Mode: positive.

{"Spectrum": "S1", "ParentMz": 782.7274, "Z": "1+", "ms2": {"95.086": [218, "C7H11+"], "97.102": [76, "C7H13+"], "109.102": [139, "C8H13+"], "111.118": [48, "C8H15+"], "123.118": [81, "C9H15+"], "137.133": [60, "C10H17+"], "146.982": 101, "211.207": [140, "C14H27O+"], "225.223": [116, "C15H29O+"], "239.238": [114, "C16H31O+"], "495.443": [160, "C31H59O4+"], "509.459": [1000, "C32H61O4+"], "523.475": [767, "C33H63O4+"], "537.491": [869, "C34H65O4+"], "551.506": [119, "C35H67O4+"], "565.522": [76, "C36H69O4+"], "577.523": 45, "599.504": 64}}
ID: [M+NH4]+ of TG 45:0, C48H92O6 (rule-based lipid annotation). Sum composition; the individual chains are not resolved. RT 1655 s.

{"Spectrum": "S2", "ParentMz": 212.2019, "Z": "1+", "ms2": {"86.109": 1000, "126.129": [40, "C8H16N+ (loss of C5H10O)"], "141.153": 56, "194.213": 91, "195.238": 115}}
ID: Ion formula C13H26NO+; adduct and structure open. Confidence 0.97. RT 1663 s.

{"Spectrum": "S3", "ParentMz": 906.8539, "Z": "1+", "ms2": {"523.492": 44, "551.522": 113, "577.546": 130, "579.558": 343, "605.556": [1000, "C39H73O4+"], "607.559": 335, "633.588": 527, "661.616": [53, "C43H81O4+"], "889.722": 136}}
ID: Ion formula C57H112NO6+; adduct and structure open. Likely class: Glycerolipids. Confidence 1.00. RT 1747 s.

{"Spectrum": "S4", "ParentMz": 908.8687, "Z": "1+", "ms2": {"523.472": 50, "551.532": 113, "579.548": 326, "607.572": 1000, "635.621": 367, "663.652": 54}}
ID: [M+NH4]+ of TG 54:0, C57H110O6 (rule-based lipid annotation). Only the total of carbons and double bonds is known. RT 1778 s.

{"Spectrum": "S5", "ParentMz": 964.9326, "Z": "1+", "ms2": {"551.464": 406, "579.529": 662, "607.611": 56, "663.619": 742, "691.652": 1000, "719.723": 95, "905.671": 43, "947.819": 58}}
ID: Ion formula C61H122NO6+; adduct and structure open. Likely class: Glycerolipids. Confidence 1.00. RT 1840 s.

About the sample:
Organism: Homo sapiens
Acquired on: LTQ Orbitrap Velos
Study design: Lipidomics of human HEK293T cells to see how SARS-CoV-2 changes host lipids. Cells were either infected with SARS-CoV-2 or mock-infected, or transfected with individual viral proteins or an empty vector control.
Treatment: viral protein NSP4 plasmid
Material: cells
Time: 48 h
Strain: HEK293T
Data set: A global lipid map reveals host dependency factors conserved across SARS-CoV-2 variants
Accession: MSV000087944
